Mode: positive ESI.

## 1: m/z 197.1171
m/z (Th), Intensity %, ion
53.0384, 17, C4H5+
55.9356, 26, 
79.0573, 30, 
81.0695, 14, C6H9+
91.0546, 73, C7H7+
93.0690, 27, C7H9+
95.0485, 26, C6H7O+
95.0551, 29, 
97.0094, 20, 
103.0548, 19, C8H7+ (loss of C3H10O3)
105.0701, 89, C8H9+ (loss of C3H8O3)
107.0864, 88, C8H11+ (loss of C3H6O3)
108.9598, 18, 
109.1007, 20, C8H13+ (loss of C3H4O3)
115.0483, 14, 
115.0532, 19, C9H7+ (loss of C2H10O3)
117.0700, 26, C9H9+ (loss of C2H8O3)
119.0846, 25, C9H11+ (loss of C2H6O3)
121.0621, 21, 
121.0928, 14, 
124.9750, 17, 
125.0016, 20, 
125.9615, 18, 
128.0686, 16, 
128.9488, 14, 
133.1013, 100, C10H13+ (loss of CH2O2 + H2O)
134.1038, 18, 
135.1179, 45, 
144.9627, 15, 
146.9613, 32, 
153.9561, 28, 
161.0975, 53, 
174.9789, 15, 
179.1065, 91, C11H15O2+ (loss of H2O)
190.9857, 15, 
197.1161, 21, C11H17O3+ (precursor)
Annotation: Ion C11H17O3+, likely [M+H]+ of C11H16O3; structure open. (p = 0.96). Observed at 366 s.
Chance of each structure for C11H16O3 [M+H]+: Loliolide, CC1(C)CC(O)CC2(C)OC(=O)C=C12 48% | 2-hydroxy-8-methyl-10-oxatricyclo[5.4.0.04,8]undecan-9-one, CC12C(=O)OCC3C(O)CC1CCC32 8% | 8-hydroxy-5,5-dimethyl-4-oxatricyclo[5.2.1.02,6]decan-3-one, CC1(C)OC(=O)C2C3CC(O)C(C3)C21 6% | CC(C)(O)C1C2CC3OC(=O)C1C3C2 3% | something else 35%

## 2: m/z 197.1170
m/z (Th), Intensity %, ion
55.9352, 9, 
72.9409, 9, 
79.0567, 9, 
81.0697, 11, C6H9+
91.0537, 50, C7H7+
92.0614, 9, 
93.0687, 30, 
95.0499, 11, C6H7O+
95.0852, 8, C7H11+
105.0697, 79, C8H9+ (loss of C3H8O3)
106.9658, 8, 
107.0854, 72, C8H11+ (loss of C3H6O3)
108.9585, 8, 
109.1015, 9, C8H13+ (loss of C3H4O3)
113.0871, 8, 
115.0540, 19, C9H7+ (loss of C2H10O3)
117.0701, 13, C9H9+ (loss of C2H8O3)
119.0868, 16, 
121.0648, 12, C8H9O+ (loss of C3H8O2)
122.0755, 13, 
123.0426, 8, 
125.9595, 11, 
131.0527, 8, 
133.1012, 70, C10H13+ (loss of CH2O2 + H2O)
134.1064, 9, 
135.1176, 38, C10H15+ (loss of CH2O3)
135.9461, 8, 
146.9590, 13, 
153.9573, 13, 
161.0969, 43, C11H13O+ (loss of 2 H2O)
161.9176, 7, 
168.9801, 8, 
174.9788, 11, 
179.1063, 100, C11H15O2+ (loss of H2O)
180.1086, 8, 
197.1156, 18, C11H17O3+ (precursor)
Annotation: Ion C11H17O3+, likely [M+H]+ of C11H16O3; structure open. (p = 0.96). Observed at 356 s.
Chance of each structure for C11H16O3 [M+H]+: Loliolide, CC1(C)CC(O)CC2(C)OC(=O)C=C12 48% | 2-hydroxy-8-methyl-10-oxatricyclo[5.4.0.04,8]undecan-9-one, CC12C(=O)OCC3C(O)CC1CCC32 8% | 8-hydroxy-5,5-dimethyl-4-oxatricyclo[5.2.1.02,6]decan-3-one, CC1(C)OC(=O)C2C3CC(O)C(C3)C21 6% | CC(C)(O)C1C2CC3OC(=O)C1C3C2 3% | something else 35%

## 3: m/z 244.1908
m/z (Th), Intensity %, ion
55.0177, 11, C3H3O+
55.0541, 23, C4H7+
57.0692, 12, C4H9+
69.0691, 12, C5H9+
70.0645, 8, C4H8N+
79.0536, 9, C6H7+
81.0692, 30, C6H9+
83.0849, 26, C6H11+
91.0540, 10, C7H7+
93.0693, 17, C7H9+
95.0852, 44, C7H11+
97.0645, 23, C6H9O+
97.1018, 16, C7H13+
100.0752, 10, C5H10NO+
107.0852, 21, C8H11+
109.0998, 10, 
111.0810, 15, C7H11O+
114.0917, 10, C6H12NO+
120.0801, 11, C8H10N+
121.0997, 27, 
123.1166, 13, C9H15+
125.0962, 9, C8H13O+
128.1062, 11, C7H14NO+
149.1329, 11, C11H17+ (loss of C2H9NO3)
163.1480, 67, C12H19+ (loss of CH7NO3)
164.1507, 9, 
169.0864, 11, 
173.1314, 11, 
180.1741, 63, C12H22N+ (loss of CH2O2 + H2O)
181.1562, 34, 
181.1652, 14, 
181.1796, 9, 
198.1848, 24, C12H24NO+ (loss of CH2O2)
226.1792, 100, C13H24NO2+ (loss of H2O)
227.1680, 14, 
227.1826, 21, 
Annotation: The ion is C13H26NO3+. (p = 1.00). Observed at 465 s.

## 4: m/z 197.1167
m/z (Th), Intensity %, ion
69.0329, 6, 
77.0384, 8, C6H5+
77.0434, 8, 
79.0545, 13, C6H7+
81.0709, 6, 
91.0553, 52, 
92.0573, 10, 
93.0697, 24, C7H9+
95.0486, 6, C6H7O+
95.0553, 8, 
105.0703, 53, C8H9+ (loss of C3H8O3)
106.0723, 9, 
107.0487, 6, C7H7O+ (loss of C4H10O2)
107.0854, 88, C8H11+ (loss of C3H6O3)
109.1054, 8, 
115.0537, 7, C9H7+ (loss of C2H10O3)
117.0684, 10, 
119.0855, 9, C9H11+ (loss of C2H6O3)
123.1157, 8, 
131.0860, 6, C10H11+ (loss of CH6O3)
133.1014, 65, C10H13+ (loss of CH2O2 + H2O)
134.1063, 14, 
135.1163, 45, C10H15+ (loss of CH2O3)
136.1207, 6, 
137.0610, 7, 
137.0961, 8, C9H13O+ (loss of C2H4O2)
144.9652, 6, 
146.9590, 15, 
151.1116, 15, C10H15O+ (loss of CH2O2)
153.9564, 11, 
161.0966, 31, C11H13O+ (loss of 2 H2O)
164.9807, 6, 
174.9858, 14, 
179.1060, 100, C11H15O2+ (loss of H2O)
180.1116, 10, 
197.1169, 24, C11H17O3+ (precursor)
Annotation: [M+H]+ of C11H16O3. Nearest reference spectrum Loliolide, CC1(C)CC(O)CC2(C)OC(=O)C=C12; the fit is partial, so an isomer is as likely. Belongs to Organoheterocyclic compounds > Benzofurans. Observed at 376 s.

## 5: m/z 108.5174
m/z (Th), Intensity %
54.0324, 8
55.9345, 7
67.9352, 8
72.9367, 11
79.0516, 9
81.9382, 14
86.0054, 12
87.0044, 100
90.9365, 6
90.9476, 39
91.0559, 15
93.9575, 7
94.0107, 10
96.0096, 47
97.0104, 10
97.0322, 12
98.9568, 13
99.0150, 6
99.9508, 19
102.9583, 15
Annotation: Not annotated. Observed at 432 s.

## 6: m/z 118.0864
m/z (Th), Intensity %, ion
55.0536, 9, C4H7+ (loss of CH5NO2)
56.0571, 5, 
56.9654, 6, 
57.0568, 12, 
58.0648, 100, C3H8N+ (loss of C2H4O2)
59.0727, 28, 
59.9285, 9, 
60.0441, 57, C2H6NO+ (loss of C3H6O)
65.0401, 15, 
71.9521, 10, 
72.0823, 28, 
76.0176, 8, 
76.9384, 11, 
86.0060, 5, 
90.8976, 5, 
91.0536, 11, 
91.9482, 11, 
92.9468, 5, 
94.0129, 23, 
96.9928, 12, 
97.0089, 49, 
103.9559, 8, 
108.9597, 7, 
112.9535, 14, 
113.9632, 6, 
115.0474, 5, 
115.9687, 5, 
118.0859, 64, C5H12NO2+ (precursor)
Annotation: The ion is C5H12NO2+. Likely class: Carboxylic acids and derivatives. (p = 0.99). Observed at 406 s.

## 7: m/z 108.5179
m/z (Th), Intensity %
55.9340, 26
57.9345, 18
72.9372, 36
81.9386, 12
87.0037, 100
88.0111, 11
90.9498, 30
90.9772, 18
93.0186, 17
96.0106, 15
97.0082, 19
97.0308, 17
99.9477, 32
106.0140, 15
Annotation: Unassigned. Observed at 435 s.

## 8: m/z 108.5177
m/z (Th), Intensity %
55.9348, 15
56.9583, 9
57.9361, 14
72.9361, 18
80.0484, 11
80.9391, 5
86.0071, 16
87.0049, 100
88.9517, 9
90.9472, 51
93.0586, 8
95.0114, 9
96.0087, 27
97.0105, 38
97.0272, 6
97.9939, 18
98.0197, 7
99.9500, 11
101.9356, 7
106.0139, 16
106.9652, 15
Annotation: Not annotated. Observed at 457 s.

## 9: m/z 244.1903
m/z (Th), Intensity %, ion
55.0541, 31, C4H7+
57.0694, 13, C4H9+
67.0544, 5, C5H7+
69.0698, 9, C5H9+
79.0546, 7, C6H7+
81.0700, 27, C6H9+
83.0854, 22, C6H11+
86.0595, 5, C4H8NO+
93.0692, 13, C7H9+
95.0854, 32, C7H11+
97.0649, 9, C6H9O+
97.1002, 18, C7H13+
100.0752, 9, C5H10NO+
107.0853, 21, C8H11+
109.1013, 6, C8H13+
110.0964, 4, C7H12N+
111.0801, 11, C7H11O+
114.0925, 7, 
120.0809, 5, C8H10N+
121.1014, 19, C9H13+
124.1128, 10, C8H14N+
125.0951, 6, C8H13O+
128.1063, 5, C7H14NO+
138.1279, 6, C9H16N+
163.1481, 53, C12H19+ (loss of CH7NO3)
164.1510, 5, 
173.1324, 14, C13H17+ (loss of H9NO3)
180.1748, 59, C12H22N+ (loss of CH2O2 + H2O)
181.1585, 27, C12H21O+ (loss of CH5NO2)
181.1765, 6, 
182.1618, 5, 
198.1864, 26, 
208.1721, 5, 
226.1801, 100, C13H24NO2+ (loss of H2O)
227.1634, 9, C13H23O3+ (loss of NH3)
227.1836, 11, 
Annotation: The ion is C13H26NO3+. Likely class: Fatty Acyls. (p = 1.00). Observed at 467 s.

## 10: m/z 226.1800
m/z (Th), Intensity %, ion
55.0190, 14, 
55.0542, 34, C4H7+
69.0692, 26, C5H9+
79.0538, 16, C6H7+
81.0697, 60, C6H9+
83.0851, 66, C6H11+
83.0915, 14, 
84.9617, 18, 
86.0612, 23, 
93.0686, 36, 
95.0857, 100, C7H11+
97.0654, 34, C6H9O+
97.0932, 23, 
97.1006, 63, C7H13+
99.0845, 15, 
100.0794, 21, 
107.0851, 40, C8H11+
109.1009, 16, C8H13+
110.0950, 15, 
111.0809, 23, C7H11O+
114.0921, 35, C6H12NO+
121.1022, 42, 
123.0837, 13, 
123.1160, 16, C9H15+
124.1114, 14, C8H14N+
131.9819, 13, 
135.1314, 21, 
138.1304, 13, 
143.9652, 15, 
145.1006, 13, C11H13+ (loss of C2H11NO2)
163.1494, 75, 
180.1754, 53, C12H22N+ (loss of CH2O2)
181.1566, 35, 
181.9489, 22, 
198.1876, 29, 
207.1430, 16, 
Annotation: The ion is C13H24NO2+. (p = 1.00). Observed at 468 s.

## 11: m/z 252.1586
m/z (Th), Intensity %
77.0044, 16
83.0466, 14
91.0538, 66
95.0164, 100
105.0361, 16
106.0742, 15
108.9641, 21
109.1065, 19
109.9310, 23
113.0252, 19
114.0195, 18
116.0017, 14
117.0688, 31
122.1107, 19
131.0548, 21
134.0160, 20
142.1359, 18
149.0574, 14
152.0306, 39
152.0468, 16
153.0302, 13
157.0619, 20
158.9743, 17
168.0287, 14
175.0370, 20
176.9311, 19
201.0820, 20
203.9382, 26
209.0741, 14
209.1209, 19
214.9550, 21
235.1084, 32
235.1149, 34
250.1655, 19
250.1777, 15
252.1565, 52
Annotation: Unassigned. Observed at 446 s.

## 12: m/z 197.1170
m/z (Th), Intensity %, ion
79.0550, 13, C6H7+
81.0700, 9, C6H9+
91.0545, 56, C7H7+
92.0557, 6, 
93.0697, 20, C7H9+
95.0495, 12, C6H7O+
95.0841, 4, 
103.0546, 4, C8H7+ (loss of C3H10O3)
105.0698, 58, C8H9+ (loss of C3H8O3)
106.0722, 6, 
107.0859, 72, C8H11+ (loss of C3H6O3)
108.0900, 9, 
109.0644, 5, C7H9O+ (loss of C4H8O2)
109.0999, 7, 
117.0688, 9, 
118.0765, 10, 
119.0865, 7, C9H11+ (loss of C2H6O3)
121.0660, 7, 
123.0450, 6, C7H7O2+ (loss of C4H10O)
123.1214, 5, 
131.0470, 4, 
131.0838, 5, 
133.1009, 63, C10H13+ (loss of CH2O2 + H2O)
134.1085, 6, 
135.1167, 36, C10H15+ (loss of CH2O3)
136.0930, 5, 
136.1203, 6, 
137.0587, 4, 
146.9606, 7, 
151.1124, 7, C10H15O+ (loss of CH2O2)
153.9524, 4, 
161.0965, 50, C11H13O+ (loss of 2 H2O)
179.1067, 100, C11H15O2+ (loss of H2O)
180.1102, 13, 
194.9559, 7, 
197.1188, 26, C11H17O3+ (precursor)
Annotation: Putatively Loliolide (C11H16O3, [M+H]+): CC1(C)CC(O)CC2(C)OC(=O)C=C12. Belongs to Organoheterocyclic compounds > Benzofurans. Observed at 377 s.

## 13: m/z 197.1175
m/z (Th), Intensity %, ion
79.0540, 18, C6H7+
81.0700, 7, C6H9+
91.0541, 65, C7H7+
93.0698, 19, C7H9+
94.0764, 4, 
95.0487, 11, C6H7O+
95.0869, 5, 
103.0534, 4, C8H7+ (loss of C3H10O3)
104.0607, 4, 
105.0696, 62, C8H9+ (loss of C3H8O3)
106.0717, 5, 
107.0853, 80, C8H11+ (loss of C3H6O3)
108.0885, 6, 
109.0659, 8, 
109.1001, 6, 
115.0567, 5, 
117.0688, 6, 
119.0498, 5, 
119.0852, 8, C9H11+ (loss of C2H6O3)
121.0641, 5, C8H9O+ (loss of C3H8O2)
123.0452, 11, 
123.1159, 4, C9H15+ (loss of C2H2O3)
128.0613, 4, 
131.0474, 4, 
131.0853, 5, C10H11+ (loss of CH6O3)
133.1005, 100, C10H13+ (loss of CH2O2 + H2O)
134.1058, 6, 
135.1167, 43, C10H15+ (loss of CH2O3)
136.1199, 5, 
137.0954, 9, C9H13O+ (loss of C2H4O2)
151.1128, 7, 
153.9557, 6, 
161.0953, 43, C11H13O+ (loss of 2 H2O)
179.1069, 93, C11H15O2+ (loss of H2O)
180.1105, 11, 
197.1172, 29, C11H17O3+ (precursor)
Annotation: Level 2: Loliolide | C11H16O3 | [M+H]+ | CC1(C)CC(O)CC2(C)OC(=O)C=C12 A positional isomer or stereoisomer could give the same spectrum. Compound class: Organoheterocyclic compounds / Benzofurans. Observed at 378 s.

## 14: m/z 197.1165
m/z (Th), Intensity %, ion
53.0393, 9, 
55.0541, 6, 
79.0536, 7, C6H7+
81.0696, 12, C6H9+
91.0540, 55, C7H7+
93.0701, 25, C7H9+
95.0495, 11, C6H7O+
95.0836, 5, 
103.0544, 8, C8H7+ (loss of C3H10O3)
105.0701, 61, C8H9+ (loss of C3H8O3)
107.0862, 86, C8H11+ (loss of C3H6O3)
108.0893, 10, 
109.0647, 9, C7H9O+ (loss of C4H8O2)
109.1020, 7, C8H13+ (loss of C3H4O3)
116.8362, 5, 
116.9757, 5, 
117.0712, 7, 
119.0608, 6, 
119.0858, 13, C9H11+ (loss of C2H6O3)
121.0655, 12, C8H9O+ (loss of C3H8O2)
123.0440, 5, C7H7O2+ (loss of C4H10O)
131.0853, 10, C10H11+ (loss of CH6O3)
133.1015, 85, C10H13+ (loss of CH2O2 + H2O)
134.1054, 10, 
134.1151, 6, 
135.0808, 7, C9H11O+ (loss of C2H6O2)
135.1173, 47, C10H15+ (loss of CH2O3)
136.1001, 5, 
146.9608, 10, 
146.9857, 6, 
151.1139, 16, 
161.0952, 38, C11H13O+ (loss of 2 H2O)
162.1011, 7, 
179.1066, 100, C11H15O2+ (loss of H2O)
180.1097, 12, 
197.1163, 16, C11H17O3+ (precursor)
Annotation: Formula C11H16O3, ion [M+H]+. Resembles Loliolide (C12=CC(=O)OC1(C)CC(O)CC2(C)C) but not peak for peak; possibly an isomer. Observed at 357 s.

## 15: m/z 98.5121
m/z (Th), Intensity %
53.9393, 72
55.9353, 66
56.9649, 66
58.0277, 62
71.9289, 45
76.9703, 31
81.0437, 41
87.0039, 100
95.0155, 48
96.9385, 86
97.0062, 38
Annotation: Unknown. Observed at 410 s.

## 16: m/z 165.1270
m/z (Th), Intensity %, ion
55.0544, 3, 
79.0538, 3, 
81.0323, 2, 
81.0707, 4, 
84.9596, 3, 
91.0525, 3, 
93.0693, 3, 
95.0488, 100, C6H7O+ (loss of C5H10)
95.0853, 2, 
96.0539, 6, 
97.0637, 3, 
105.0719, 3, 
107.0852, 4, C8H11+ (loss of C3H6O)
109.0659, 10, 
116.9669, 3, 
116.9744, 2, 
119.0855, 4, C9H11+ (loss of C2H6O)
138.9926, 5, 
147.1135, 2, 
165.1282, 14, C11H17O+ (precursor)
Annotation: The ion is C11H17O+. (p = 1.00). Observed at 450 s.

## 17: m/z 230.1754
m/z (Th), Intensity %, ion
55.0182, 17, C3H3O+
55.0540, 25, C4H7+
57.0698, 26, C4H9+
69.0713, 15, 
81.0694, 32, C6H9+
83.0858, 26, C6H11+
93.0723, 30, 
95.0876, 18, 
96.0808, 13, 
96.0868, 13, 
97.0100, 14, 
97.0657, 13, C6H9O+
97.1026, 15, 
100.0764, 23, 
102.0950, 12, 
105.0422, 12, 
107.0853, 33, C8H11+
109.1018, 16, C8H13+
111.0808, 28, C7H11O+
120.0904, 18, 
125.0703, 12, 
125.1319, 14, C9H17+
146.9733, 15, 
149.1327, 100, C11H17+ (loss of CH7NO3)
153.0935, 15, 
159.1228, 13, 
166.1593, 60, C11H20N+ (loss of CH2O2 + H2O)
167.1421, 27, C11H19O+ (loss of CH5NO2)
167.1602, 16, 
181.9481, 20, 
184.1671, 26, 
184.1778, 13, 
185.1753, 12, 
194.1502, 15, 
212.1656, 82, C12H22NO2+ (loss of H2O)
213.1683, 16, 
Annotation: The ion is C12H24NO3+. (p = 0.99). Observed at 443 s.

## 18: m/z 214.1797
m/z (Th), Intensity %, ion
55.0546, 17, C4H7+
56.0496, 9, 
74.9340, 9, 
79.0534, 9, C6H7+
81.0696, 46, C6H9+
84.9424, 15, 
85.0650, 8, C5H9O+
86.0956, 7, 
91.0529, 8, 
92.9043, 18, 
93.0588, 11, 
93.0617, 11, 
93.0699, 7, C7H9+
93.9004, 10, 
95.0853, 100, C7H11+
107.0827, 7, 
109.1003, 30, C8H13+
109.1084, 11, 
120.9842, 7, 
121.0668, 9, 
123.1154, 10, 
128.9263, 12, 
128.9341, 13, 
133.1036, 12, 
134.9961, 8, 
136.0439, 14, 
137.1023, 8, 
138.9963, 11, 
144.0817, 8, 
145.0995, 10, 
151.9358, 7, 
151.9510, 7, 
161.1355, 8, 
167.9554, 8, 
187.1256, 8, 
197.1212, 12, 
Annotation: The ion is C12H24NO2+. (p = 0.98). Observed at 471 s.

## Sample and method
Organism or sample type: Dictyotales
Acquired on: UHPLC-ESI-MS qTof
Study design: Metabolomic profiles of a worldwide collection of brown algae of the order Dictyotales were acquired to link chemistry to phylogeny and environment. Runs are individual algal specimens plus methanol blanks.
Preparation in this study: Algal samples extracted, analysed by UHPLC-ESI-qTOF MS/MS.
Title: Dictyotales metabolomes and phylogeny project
